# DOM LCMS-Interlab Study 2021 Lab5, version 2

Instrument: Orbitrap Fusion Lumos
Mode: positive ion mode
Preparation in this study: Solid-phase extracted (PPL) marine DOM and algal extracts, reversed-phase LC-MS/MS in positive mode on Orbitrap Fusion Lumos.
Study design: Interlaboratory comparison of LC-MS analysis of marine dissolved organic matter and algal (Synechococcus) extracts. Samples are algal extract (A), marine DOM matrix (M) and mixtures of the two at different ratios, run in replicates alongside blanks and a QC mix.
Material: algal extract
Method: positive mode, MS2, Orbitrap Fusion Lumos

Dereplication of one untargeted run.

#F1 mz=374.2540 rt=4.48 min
71.049 2
86.096 1
88.076 14 C4H10NO+
97.065 2
100.075 3 C5H10NO+
110.096 2
111.080 2
112.076 6 C6H10NO+
114.055 2
114.091 2
116.071 3 C5H10NO2+
120.081 1
125.096 2
128.107 2
130.086 7 C6H12NO2+
138.091 6 C8H12NO+
154.123 2
156.102 28 C8H14NO2+
174.112 61 C8H16NO3+
184.133 1
206.154 3
208.133 2
208.170 1
216.159 2
226.143 3 C12H20NO3+ (loss of C7H16O3)
234.149 3
240.159 5 C13H22NO3+ (loss of C6H14O3)
252.159 2
258.170 7 C13H24NO4+ (loss of C6H12O2)
266.175 6
284.185 12 C15H26NO4+ (loss of C4H10O2)
302.196 25 C15H28NO5+ (loss of C4H8O)
320.222 3 C19H30NO3+ (loss of 3 H2O)
338.232 6 C19H32NO4+ (loss of 2 H2O)
356.243 13 C19H34NO5+ (loss of H2O)
374.253 100 C19H36NO6+ (precursor)
Ion C19H36NO6+, likely [M+H]+ of C19H35NO6; structure open.

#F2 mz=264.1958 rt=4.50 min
81.070 1
83.049 1
91.054 1
110.060 1
120.081 1
122.060 1
133.101 1
135.104 3 C9H13N+•
138.091 1
148.112 1 C10H14N+ (loss of C6H12O2)
150.091 1 C9H12NO+ (loss of C7H14O)
162.091 1
162.128 1
164.107 2 C10H14NO+ (loss of C6H12O)
174.127 1
176.143 1
180.102 1
189.078 1
190.122 1
204.102 3
204.138 1
206.118 1
206.154 1
218.117 1
218.153 1
218.190 4 C15H24N+ (loss of CH2O2)
220.169 2 C14H22NO+ (loss of C2H4O)
232.097 6
232.133 1
236.164 1
246.112 2
246.149 4
246.185 31 C16H24NO+ (loss of H2O)
264.196 100 C16H26NO2+ (precursor)
Ion C16H26NO2+, likely [M+H]+ of C16H25NO2; structure open.

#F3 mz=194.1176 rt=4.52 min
58.065 17 C3H8N+ (loss of C8H8O2)
67.946 4
79.054 3 C6H7+ (loss of C5H9NO2)
81.070 2
91.054 2
92.049 3 C6H6N+ (loss of C5H10O2)
93.070 2
105.033 2
106.065 5 C7H8N+ (loss of C4H8O2)
107.049 11 C7H7O+ (loss of C4H9NO)
107.085 2
110.060 3
120.081 3 C8H10N+ (loss of C3H6O2)
121.101 2
124.076 3
131.085 3
134.060 4 C8H8NO+ (loss of C3H8O)
135.044 78 C8H7O2+ (loss of C3H9N)
137.083 8
138.055 2
142.978 10
147.957 2
148.076 2
148.112 15 C10H14N+ (loss of CH2O2)
149.059 2
149.096 3 C10H13O+ (loss of CH3NO)
152.070 3 C8H10NO2+ (loss of C3H6)
152.107 2
166.086 3 C9H12NO2+ (loss of C2H4)
166.123 25 C10H16NO+ (loss of CO)
170.973 7
176.070 3
176.107 6 C11H14NO+ (loss of H2O)
176.143 7
177.091 2
194.117 100 C11H16NO2+ (precursor)
Ion C11H16NO2+, likely [M+H]+ of C11H15NO2; structure open.

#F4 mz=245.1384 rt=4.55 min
55.018 4
55.054 31 C4H7+ (loss of C8H14O5)
57.033 14 C3H5O+ (loss of C9H16O4)
67.054 5 C5H7+ (loss of C7H14O5)
69.070 18 C5H9+ (loss of C7H12O5)
79.054 4 C6H7+ (loss of C6H14O5)
83.085 100 C6H11+ (loss of C6H10O5)
93.070 9 C7H9+ (loss of C5H12O5)
95.049 3
95.085 6 C7H11+ (loss of C5H10O5)
97.065 3
97.101 2
107.085 3
111.080 46 C7H11O+ (loss of C5H10O4)
117.054 2
121.065 6 C8H9O+ (loss of C4H12O4)
125.096 5 C8H13O+ (loss of C4H8O4)
129.091 4 C7H13O2+ (loss of C5H8O3)
139.075 14 C8H11O2+ (loss of C4H10O3)
143.107 5 C8H15O2+ (loss of C4H6O3)
157.086 24 C8H13O3+ (loss of C4H8O2)
175.096 26 C8H15O4+ (loss of C4H6O)
189.112 23 C9H17O4+ (loss of C3H4O)
199.112 2
245.138 23 C12H21O5+ (precursor)
Ion formula C12H21O5+; adduct and structure open.

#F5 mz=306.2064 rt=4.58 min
80.917 1
99.044 2 C5H7O2+
109.064 2 C7H9O+ (loss of C11H19NO2)
109.101 2 C8H13+ (loss of C10H15NO3)
121.088 1
124.075 2 C7H10NO+ (loss of C11H18O2)
134.096 3 C9H12N+ (loss of C9H16O3)
137.059 5 C8H9O2+ (loss of C10H19NO)
146.096 2 C10H12N+ (loss of C8H16O3)
150.055 1
150.091 2 C9H12NO+ (loss of C9H16O2)
152.106 2 C9H14NO+ (loss of C9H14O2)
162.091 2 C10H12NO+ (loss of C8H16O2)
162.127 2 C11H16N+ (loss of C7H12O3)
165.885 3
182.081 1
183.896 2
190.122 2 C12H16NO+ (loss of C6H12O2)
192.137 2 C12H18NO+ (loss of C6H10O2)
244.205 2 C17H26N+ (loss of CH2O3)
246.112 2
246.148 2 C15H20NO2+ (loss of C3H8O)
246.933 1
248.118 3
249.125 4
255.880 4
260.105 2
260.164 2 C16H22NO2+ (loss of C2H6O)
260.200 3 C17H26NO+ (loss of CH2O2)
270.184 3 C18H24NO+ (loss of 2 H2O)
274.106 2
274.143 2
288.122 2
288.159 6
288.195 37 C18H26NO2+ (loss of H2O)
306.205 100 C18H28NO3+ (precursor)
Ion formula C18H28NO3+; adduct and structure open.

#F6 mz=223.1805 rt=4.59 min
55.054 2 C4H7+ (loss of C9H16N2O)
69.033 2 C4H5O+ (loss of C9H18N2)
70.065 25 C4H8N+ (loss of C9H15NO)
71.049 2 C4H7O+ (loss of C9H16N2)
72.081 38 C4H10N+ (loss of C9H13NO)
79.054 2 C6H7+ (loss of C7H16N2O)
93.070 3 C7H9+ (loss of C6H14N2O)
95.049 4 C6H7O+ (loss of C7H16N2)
95.085 3 C7H11+ (loss of C6H12N2O)
97.028 2
97.064 2 C6H9O+ (loss of C7H14N2)
107.085 4 C8H11+ (loss of C5H12N2O)
109.065 3 C7H9O+ (loss of C6H14N2)
113.963 2
121.065 2 C8H9O+ (loss of C5H14N2)
121.101 3 C9H13+ (loss of C4H10N2O)
122.060 9 C7H8NO+ (loss of C6H15N)
123.080 2 C8H11O+ (loss of C5H12N2)
135.080 3 C9H11O+ (loss of C4H12N2)
145.101 2 C11H13+ (loss of C2H10N2O)
149.060 2
149.096 2 C10H13O+ (loss of C3H10N2)
152.094 3
152.107 3 C9H14NO+ (loss of C4H9N)
154.122 9 C9H16NO+ (loss of C4H7N)
155.975 2
163.075 3
163.112 6 C11H15O+ (loss of C2H8N2)
164.107 17 C10H14NO+ (loss of C3H9N)
165.091 2
177.091 2
188.143 3 C13H18N+ (loss of H2O + NH3)
205.133 2
205.170 4 C13H21N2+ (loss of H2O)
206.154 39 C13H20NO+ (loss of NH3)
223.180 100 C13H23N2O+ (precursor)
Ion C13H23N2O+, likely [M+H]+ of C13H22N2O; structure open.

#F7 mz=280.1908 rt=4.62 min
69.070 2 C5H9+
81.070 1
90.055 1
95.085 1
136.039 2
136.075 2
136.112 1
137.083 2
150.091 2
150.128 1
162.128 2
164.107 1
165.115 2
176.143 9 C12H18N+ (loss of C4H8O3)
188.143 18 C13H18N+ (loss of C3H8O3)
202.159 2
220.097 2
220.133 2
220.170 1
230.154 5 C15H20NO+ (loss of CH6O2)
234.149 1
234.185 6 C15H24NO+ (loss of CH2O2)
244.132 1
244.169 2
244.206 34
257.096 4
257.877 2
262.144 7
262.180 59 C16H24NO2+ (loss of H2O)
262.216 12
280.190 100 C16H26NO3+ (precursor)
Ion formula C16H26NO3+; adduct and structure open.
Candidates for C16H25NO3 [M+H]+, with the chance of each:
  Serratine, CC1(O)CC(O)C23CCCN4CCCC42C(=O)CC3C1: 0.09
  CC1CC(O)C23CCCN4CCCC42C(=O)CC3C1O: 0.06
  CC1CC(=O)C23CCCN4CCCC2(O)C4(O)CC3C1: 0.05
  none of these: 0.80

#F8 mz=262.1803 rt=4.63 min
55.054 1 C4H7+
69.070 1 C5H9+ (loss of C11H15NO2)
83.085 2 C6H11+ (loss of C10H13NO2)
95.049 1 C6H7O+ (loss of C10H17NO)
107.085 1 C8H11+ (loss of C8H13NO2)
112.039 1 C5H6NO2+ (loss of C11H18)
117.054 3
120.080 1 C8H10N+ (loss of C8H14O2)
121.088 2
124.112 1 C8H14N+ (loss of C8H10O2)
132.081 2 C9H10N+ (loss of C7H14O2)
133.088 1
134.096 1 C9H12N+ (loss of C7H12O2)
146.096 2 C10H12N+ (loss of C6H12O2)
147.104 1
148.075 4 C9H10NO+ (loss of C7H14O)
148.112 1 C10H14N+ (loss of C6H10O2)
160.076 1 C10H10NO+ (loss of C6H14O)
162.091 1 C10H12NO+ (loss of C6H12O)
176.143 4 C12H18N+ (loss of C4H6O2)
188.107 1 C12H14NO+ (loss of C4H10O)
188.143 10 C13H18N+ (loss of C3H6O2)
202.086 6
202.135 1
202.159 1 C14H20N+ (loss of C2H4O2)
216.101 2
216.138 2 C14H18NO+ (loss of C2H6O)
216.174 2 C15H22N+ (loss of CH2O2)
229.109 1
230.153 8 C15H20NO+ (loss of CH4O)
244.096 1
244.133 6
244.169 19 C16H22NO+ (loss of H2O)
244.206 15
245.117 1
262.180 100 C16H24NO2+ (precursor)
Ion formula C16H24NO2+; adduct and structure open.
